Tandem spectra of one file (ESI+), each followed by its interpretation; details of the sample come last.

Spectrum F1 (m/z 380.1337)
57.9473[27] 72.0810[322] 139.0389[796][C7H7O3+] 163.0385[50][C9H7O3+] 165.0551[56][C9H9O3+] 171.1492[165] 181.0495[999][C9H9O4+] 199.1438[47] 298.2099[30] 298.2531[29] 329.1366[29]
Annotation?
Composition C18H22NO8+; not identified further. Eluted at 111 s.

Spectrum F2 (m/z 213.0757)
72.0809[82] 84.9599[106] 86.0967[87] 88.0756[363] 95.0492[79][C6H7O+] 95.0853[87][C7H11+] 99.0440[77][C5H7O2+] 105.0700[93][C8H9+] 107.0491[371][C7H7O+] 123.0443[94][C7H7O2+] 131.9301[86] 135.0440[142][C8H7O2+] 140.0466[999][C7H8O3+•] 146.9964[88] 149.0955[72] 149.9403[591] 155.0704[997][C8H11O3+] 163.0389[867][C9H7O3+] 167.0705[138][C9H11O3+] 177.0916[96] 195.0651[105][C10H11O4+] 213.0755[258][C10H13O5+ (precursor)]
Which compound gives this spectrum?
C10H13O5+; most likely C10H12O5 as [M+H]+. No structure assigned. Eluted at 113 s.
Chance of each structure for C10H12O5 [M+H]+: Danielone, COc1cc(C(=O)CO)cc(OC)c1O: 52% | 2-hydroxy-1-(3-hydroxy-2,4-dimethoxyphenyl)ethanone, COc1ccc(C(=O)CO)c(OC)c1O: 3% | not listed: 45%

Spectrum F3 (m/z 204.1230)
55.9348[47] 79.0543[115][C6H7+] 81.0701[152][C6H9+] 84.9597[148] 95.0852[219][C7H11+] 105.0698[51][C8H9+] 105.9347[45] 113.9635[46] 123.0804[999][C8H11O+] 128.9508[206] 135.9454[48] 138.0550[56] 139.9819[263] 141.0909[202][C8H13O2+] 146.9604[226] 151.0755[928][C9H11O2+] 163.9399[251] 169.0858[517][C9H13O3+] 170.0892[37] 176.9718[57] 181.9506[140] 187.0964[628][C9H15O4+]
What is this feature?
C9H18NO4+; most likely C9H14O4 as [M+NH4]+. No structure assigned. Eluted at 119 s.

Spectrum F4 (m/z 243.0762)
67.0541[18] 86.0963[55] 95.0491[29] 129.1021[38] 140.0527[96] 140.0702[30] 161.0966[17] 197.0721[27] 215.0816[850][C12H11N2O2+] 216.0853[32] 227.9352[18] 243.0765[999][C13H11N2O3+ (precursor)]
Best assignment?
C13H11N2O3+; most likely C13H10N2O3 as [M+H]+. No structure assigned. Eluted at 121 s.

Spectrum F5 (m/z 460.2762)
69.0700[23] 72.0809[74][C4H10N+] 86.0965[999][C5H12N+] 87.0553[31] 87.0997[26] 114.0910[31] 157.1335[133][C8H17N2O+] 159.1127[492][C7H15N2O2+] 161.0919[89][C6H13N2O3+] 185.1285[246][C9H17N2O2+] 187.1076[466][C8H15N2O3+] 255.1703[47][C13H23N2O3+] 274.1760[89][C12H24N3O4+] 300.1912[183][C14H26N3O4+] 371.2280[33]
Best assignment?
C20H38N5O7+; most likely C20H37N5O7 as [M+H]+. No structure assigned. Likely class: Carboxylic acids and derivatives. Eluted at 123 s.
Chance of each structure for C20H37N5O7 [M+H]+: CCC(C)C(NC(=O)C(NC(=O)C(N)CO)C(C)C)C(=O)NC(C)C(=O)NC(C)C(=O)O (in silico): 11% | not listed: 89%

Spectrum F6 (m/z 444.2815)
53.8987[25] 55.0150[27] 55.0546[32] 72.0810[999][C4H10N+] 86.0965[53][C5H12N+] 95.9365[32] 129.1023[244][C6H13N2O+] 139.0389[45][C7H7O3+] 140.0677[54] 155.0694[38] 157.0969[286][C7H13N2O2+] 171.1492[145][C9H19N2O+] 189.1228[76][C8H17N2O3+] 199.1436[58][C10H19N2O2+] 211.1445[79][C11H19N2O2+] 223.0047[35] 256.1651[338][C12H22N3O3+] 317.9586[36] 399.0065[35]
What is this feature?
C20H38N5O6+; most likely C20H37N5O6 as [M+H]+. No structure assigned. Eluted at 124 s.
Chance of each structure for C20H37N5O6 [M+H]+: CC(NC(=O)C(NC(=O)C(NC(=O)C(NC(=O)CN)C(C)C)C(C)C)C(C)C)C(=O)O (in silico): 12% | CC(NC(=O)C(NC(=O)C(NC(=O)CN)C(C)C)C(C)C)C(=O)NC(C(=O)O)C(C)C (in silico): 3% | not listed: 85%

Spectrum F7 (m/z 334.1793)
70.0650[54][C4H8N+] 72.0810[90][C4H10N+] 76.9403[42] 84.0810[57][C5H10N+] 86.0964[999][C5H12N+] 127.1189[51] 150.0588[225][C5H12NO2S+] 157.1334[997][C8H17N2O+] 185.1285[238][C9H17N2O2+] 288.1698[72]
Which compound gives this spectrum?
C14H28N3O4S+; most likely C14H27N3O4S as [M+H]+. No structure assigned. Likely class: Polypeptides. Eluted at 124 s.
Chance of each structure for C14H27N3O4S [M+H]+: Ile-Ala-Met, CCC(C)C(N)C(=O)NC(C)C(=O)NC(CCSC)C(=O)O: 50% | not listed: 50%

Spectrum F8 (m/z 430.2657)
70.0656[22] 72.0810[271][C4H10N+] 86.0965[481][C5H12N+] 143.1179[999][C7H15N2O+] 144.1216[25] 155.0680[22] 171.1128[651][C8H15N2O2+] 172.9779[24] 203.1389[87][C9H19N2O3+] 218.7637[23] 228.1338[354][C10H18N3O3+] 236.7605[28] 236.7856[24] 260.1605[34] 294.7567[28] 313.2226[181][C15H29N4O3+] 341.2175[44][C16H29N4O4+] 391.0858[26]
Which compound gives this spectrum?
C19H36N5O6+; most likely C19H35N5O6 as [M+H]+. No structure assigned. Eluted at 126 s.

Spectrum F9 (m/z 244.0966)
79.0544[52][C6H7+] 84.0808[31] 86.0964[43] 95.0489[42][C6H7O+] 96.0443[599][C5H6NO+] 103.0542[410][C8H7+] 107.0489[290][C7H7O+] 109.0650[31][C7H9O+] 131.0490[538][C9H7O+] 133.0180[26] 138.0916[47] 143.1060[32] 149.0598[57][C9H9O2+] 183.0968[27] 184.2111[26] 198.1126[147] 215.0820[253] 220.9060[33] 244.0969[999][C14H14NO3+ (precursor)]
Which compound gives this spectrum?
Composition C14H14NO3+; not identified further. Eluted at 127 s.
Chance of each structure for C14H14NO3 [M]+: 2-(3-hydroxypyridin-1-ium-1-yl)-3-phenylpropanoate, O=C(O)C(Cc1ccccc1)[n+]1cccc(O)c1: 30% | not listed: 70%

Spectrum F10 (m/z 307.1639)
69.0702[68][C5H9+] 70.0654[530][C4H8N+] 72.0810[93][C4H10N+] 84.0810[79][C5H10N+] 85.0286[69][C4H5O2+] 86.0963[77][C5H12N+] 96.0443[242][C5H6NO+] 114.0550[97][C5H8NO2+] 116.0704[541][C5H10NO2+] 138.8604[64] 153.0543[92][C8H9O3+] 159.1198[73] 161.1457[69] 185.0807[151][C9H13O4+] 190.2043[59] 307.1646[999][C16H23N2O4+ (precursor)]
Which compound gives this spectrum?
Composition C16H23N2O4+; not identified further. Likely class: Carboxylic acids and derivatives. Eluted at 128 s.

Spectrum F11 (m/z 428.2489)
69.0337[366][C4H5O+] 70.0655[68] 73.0287[45][C3H5O2+] 83.0491[210][C5H7O+] 86.0964[68] 87.0441[680][C4H7O2+] 89.0597[999][C4H9O2+] 99.0440[339][C5H7O2+] 111.0442[504][C6H7O2+] 125.0597[143][C7H9O2+] 129.0550[46][C6H9O3+] 131.0702[178][C6H11O3+] 133.0859[459][C6H13O3+] 137.0599[55][C8H9O2+] 155.0704[317][C8H11O3+] 173.0807[49][C8H13O4+] 175.0964[58][C8H15O4+] 177.1122[64][C8H17O4+] 199.0967[60][C10H15O4+] 261.1330[113] 411.2220[743][C18H35O10+] 412.2234[46]
Best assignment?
C18H38NO10+; most likely C18H34O10 as [M+NH4]+. No structure assigned. Eluted at 143 s.

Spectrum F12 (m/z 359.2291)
70.0655[205][C4H8N+] 72.0810[204][C4H10N+] 84.0808[73][C5H10N+] 86.0965[927][C5H12N+] 106.9341[38] 116.0704[91][C5H10NO2+] 118.0862[225][C5H12NO2+] 129.1023[86][C6H13N2O+] 143.1178[999][C7H15N2O+] 158.1169[45][C8H16NO2+] 171.1127[674][C8H15N2O2+] 189.1229[579][C8H17N2O3+] 200.1395[100][C9H18N3O2+] 226.9944[54] 242.1501[180][C11H20N3O3+] 304.1584[40] 348.7043[41]
What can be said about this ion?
C16H31N4O5+; most likely C16H30N4O5 as [M+H]+. No structure assigned. Eluted at 146 s.

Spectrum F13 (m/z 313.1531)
70.0654[31][C4H8N+] 72.0808[25][C4H10N+] 84.0809[47][C5H10N+] 86.0964[72][C5H12N+] 97.0648[19][C6H9O+] 120.0805[81][C8H10N+] 121.0882[81][C8H11N+•] 148.0762[27][C9H10NO+] 148.9798[20] 166.0863[268][C9H12NO2+] 205.9163[21] 206.1187[19][C12H16NO2+] 249.1592[21] 266.9112[22] 267.1488[143][C17H19N2O+] 313.1544[999][C18H21N2O3+ (precursor)]
Annotation?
C18H21N2O3+; most likely C18H20N2O3 as [M+H]+. No structure assigned. Eluted at 148 s.
Chance of each structure for C18H20N2O3 [M+H]+: Phe-Phe, NC(Cc1ccccc1)C(=O)NC(Cc1ccccc1)C(=O)O: 28% | not listed: 72%

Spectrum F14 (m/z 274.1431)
172.0755[127][C11H10NO+] 202.0861[928][C12H12NO2+] 203.0888[51] 211.1328[19] 215.0812[54] 224.1078[86][C15H14NO+] 226.0858[40][C14H12NO2+] 232.9281[43] 250.9379[21] 256.1330[644][C16H18NO2+] 256.1895[21] 257.0912[54] 257.1351[57] 274.1432[999][C16H20NO3+ (precursor)]
What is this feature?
C16H20NO3+; most likely C16H19NO3 as [M+H]+. No structure assigned. Likely class: Quinolines and derivatives. Eluted at 148 s.
Chance of each structure: Edulinine, COc1c(CC(O)C(C)(C)O)c(=O)n(C)c2ccccc12 as [M+H-H2O]+: 8% | Orijanone, COc1c(CC(=O)C(C)C)c(=O)n(C)c2ccccc12 as [M+H]+: 7% | COc1c2c(nc3c(C)cccc13)OC(C(C)(C)O)C2 as [M+H]+ (in silico): 4% | COc1c(CC2OC2(C)C)c(=O)n(C)c2ccccc12 as [M+H]+: 4% | not listed: 77%

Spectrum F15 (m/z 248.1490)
60.0446[32] 72.0447[121][C3H6NO+] 73.0290[32] 83.0856[37] 86.0965[156][C5H12N+] 88.0396[28] 90.0551[41][C3H8NO2+] 105.0700[59][C8H9+] 117.0699[36] 118.0862[999][C5H12NO2+] 120.0815[38] 124.0754[42][C7H10NO+] 131.0700[42][C6H11O3+] 148.1120[36] 171.0488[52] 173.1283[65] 202.1072[54][C9H16NO4+] 203.0702[39] 217.0552[45] 226.0604[66] 228.0646[45] 230.1389[55][C11H20NO4+]
Annotation?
C11H22NO5+; most likely C11H21NO5 as [M+H]+. No structure assigned. Eluted at 148 s.

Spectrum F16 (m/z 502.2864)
70.0652[92] 72.0809[64] 81.0335[70][C5H5O+] 84.0809[67] 86.0964[378] 97.0284[85][C5H5O2+] 99.0439[94][C5H7O2+] 101.0598[88][C5H9O2+] 109.0287[103][C6H5O2+] 125.0596[143][C7H9O2+] 140.0682[83] 141.0546[999][C7H9O3+] 141.8581[70] 150.0594[66] 154.8427[78] 155.0695[268][C8H11O3+] 173.0809[297][C8H13O4+] 213.1118[78][C11H17O4+] 357.0859[74]
Which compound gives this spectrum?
Composition C21H44NO12+; not identified further. Eluted at 152 s.

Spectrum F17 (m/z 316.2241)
86.0965[910][C5H12N+] 87.0998[28] 132.1018[55][C6H14NO2+] 149.0598[49][C9H9O2+] 157.1336[999][C8H17N2O+] 158.1375[51] 185.1284[239][C9H17N2O2+]
What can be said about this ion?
C15H30N3O4+; most likely C15H29N3O4 as [M+H]+. No structure assigned. Eluted at 153 s.
Chance of each structure for C15H29N3O4 [M+H]+: Ala-Ile-Ile, CCC(C)C(NC(=O)C(NC(=O)C(C)N)C(C)CC)C(=O)O: 8% | Ala-Ile-Leu, CCC(C)C(NC(=O)C(C)N)C(=O)NC(CC(C)C)C(=O)O: 6% | Ala-Leu-Ile, CCC(C)C(NC(=O)C(CC(C)C)NC(=O)C(C)N)C(=O)O: 5% | Ala-Leu-Leu, CC(C)CC(NC(=O)C(CC(C)C)NC(=O)C(C)N)C(=O)O: 3% | not listed: 78%

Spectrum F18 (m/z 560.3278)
69.0338[148][C4H5O+] 73.0287[46][C3H5O2+] 83.0492[98][C5H7O+] 87.0441[350][C4H7O2+] 89.0597[999][C4H9O2+] 95.0491[39] 99.0440[352][C5H7O2+] 107.0703[37] 111.0440[206][C6H7O2+] 125.0596[87][C7H9O2+] 129.0545[45][C6H9O3+] 131.0701[56][C6H11O3+] 133.0859[511][C6H13O3+] 137.0596[40][C8H9O2+] 151.0965[37] 155.0702[206][C8H11O3+] 173.0808[53][C8H13O4+] 177.1121[100][C8H17O4+] 199.0965[49][C10H15O4+] 261.1330[40][C12H21O6+] 305.1587[49][C14H25O7+] 543.2998[56][C24H47O13+]
Which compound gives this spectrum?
C24H50NO13+; most likely C24H46O13 as [M+NH4]+. No structure assigned. Eluted at 169 s.

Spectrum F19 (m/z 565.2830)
62.0869[10] 70.0655[15] 86.0965[21] 87.0441[19][C4H7O2+] 89.0597[363][C4H9O2+] 90.0630[20] 108.9199[12] 133.0860[267][C6H13O3+] 136.1113[11] 177.1122[47][C8H17O4+] 348.1995[14] 565.2835[999][C24H46NaO13+ (precursor)]
Identity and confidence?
C24H46NaO13+; most likely C24H46O13 as [M+Na]+. No structure assigned. This ion alone may not settle the call. Eluted at 171 s.

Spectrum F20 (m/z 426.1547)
70.0653[19][C4H8N+] 72.0810[20][C4H10N+] 84.0809[11][C5H10N+] 86.0964[46][C5H12N+] 116.0705[15][C5H10NO2+] 123.0431[11][C7H7O2+] 136.0750[12][C8H10NO+] 140.0685[22] 149.0594[76][C9H9O2+] 213.0690[57][C17H9+] 242.0812[44][C14H12NO3+] 254.0804[107][C15H12NO3+] 260.0908[66][C14H14NO4+] 272.0904[77][C15H14NO4+] 283.0744[40][C20H11O2+] 285.0979[17][C13H17O7+] 300.0998[39][C17H16O5+•] 301.1026[11] 302.1016[20][C16H16NO5+] 390.1343[21][C23H20NO5+] 408.1445[74][C23H22NO6+] 426.1544[999][C23H24NO7+ (precursor)]
Which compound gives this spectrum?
Best ion formula, uncertain: C23H24NO7+. Eluted at 172 s.

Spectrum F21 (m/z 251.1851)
57.0339[70][C3H5O+] 59.0496[999][C3H7O+] 81.0701[23] 93.0699[29] 105.0699[27] 107.0855[27] 109.0649[69][C7H9O+] 117.0909[158][C6H13O2+] 121.0640[22] 123.0801[31] 131.0853[21] 135.0805[27] 187.1124[27] 233.1161[56]
What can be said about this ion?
C12H27O5+; most likely C12H26O5 as [M+H]+. No structure assigned. Likely class: Organooxygen compounds. Eluted at 174 s.
Chance of each structure for C12H26O5 [M+H]+: Tetrapropylene glycol, CC(O)COC(C)COC(C)COC(C)CO: 48% | CC(O)COCC(C)OC(C)COCC(C)O: 5% | 1-[2-[2-(2-hydroxypropoxy)propoxy]propoxy]propan-2-ol, CC(O)COCC(C)OCC(C)OCC(C)O: 4% | CC(O)COC(C)COCC(C)OCC(C)O: 4% | not listed: 39%

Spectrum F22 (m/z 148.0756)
55.0547[14][C4H7+] 56.9652[36] 88.9525[34] 89.9398[17] 91.0543[10][C7H7+] 93.0699[13][C7H9+] 97.0077[52] 103.0546[11][C8H7+] 105.0334[245][C7H5O+] 106.0651[142][C7H8N+] 107.9503[31] 118.0651[12][C8H8N+] 119.0683[43] 120.0237[17] 120.0808[14][C8H10N+] 124.0148[110] 125.9610[47] 130.0652[44][C9H8N+] 130.9660[49] 131.0495[13][C9H7O+] 142.0256[12] 148.0757[999][C9H10NO+ (precursor)]
Identity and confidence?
Composition C9H10NO+; not identified further. Eluted at 175 s.

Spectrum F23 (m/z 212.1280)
55.0548[165][C4H7+] 69.0702[44][C5H9+] 83.0858[122][C6H11+] 84.9599[43] 88.0753[43][C4H10NO+] 88.9527[67] 91.0542[43][C7H7+] 95.0858[50][C7H11+] 97.1013[136][C7H13+] 105.0337[132][C7H5O+] 107.0856[63][C8H11+] 124.1124[137][C8H14N+] 126.0914[142][C7H12NO+] 138.1276[173][C9H16N+] 149.0599[113][C9H9O2+] 152.1072[123][C9H14NO+] 155.0707[40] 166.1222[211][C10H16NO+] 194.1173[999][C11H16NO2+] 195.1025[42][C11H15O3+] 195.1208[40] 212.1277[113][C11H18NO3+ (precursor)]
Best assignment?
C11H18NO3+; most likely C11H17NO3 as [M+H]+. No structure assigned. Eluted at 176 s.

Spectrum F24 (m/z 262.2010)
71.0495[154][C4H7O+] 85.0648[36] 99.0439[117][C5H7O2+] 99.0804[74][C6H11O+] 107.0857[54][C8H11+] 109.1011[868][C8H13+] 110.1045[36] 119.0851[58][C9H11+] 121.1010[67][C9H13+] 123.0802[158][C8H11O+] 127.0755[62][C7H11O2+] 127.1116[929][C8H15O+] 133.1012[134][C10H13+] 149.1331[41][C11H17+] 151.1118[397][C10H15O+] 167.1424[49][C11H19O+] 169.1224[129][C10H17O2+] 173.1320[73][C13H17+] 191.1428[260][C13H19O+] 209.1536[879][C13H21O2+] 210.1576[43] 227.1642[999][C13H23O3+]
Annotation?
C13H28NO4+; most likely C13H24O4 as [M+NH4]+. No structure assigned. Eluted at 177 s.
Chance of each structure for C13H24O4 [M+NH4]+: CC(=O)CCC(O)C1(C)CCC(C(C)(C)O)O1: 11% | not listed: 89%

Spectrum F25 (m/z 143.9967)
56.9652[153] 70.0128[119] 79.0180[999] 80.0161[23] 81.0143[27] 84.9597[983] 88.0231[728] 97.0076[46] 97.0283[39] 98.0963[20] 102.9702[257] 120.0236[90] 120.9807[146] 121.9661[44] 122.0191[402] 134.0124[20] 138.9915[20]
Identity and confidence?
Not annotated. Eluted at 180 s.

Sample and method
Sample origin: Homo sapiens
Acquired on: Q Exactive
This injection: dose: 50 mg feces; method: C18 RP-UHPLC Q Exactive positive; dilution factor: DF10; material: feces
Dataset: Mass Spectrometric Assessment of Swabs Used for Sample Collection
Tags: Swab, metabolomics, GNPS, feces
Accession: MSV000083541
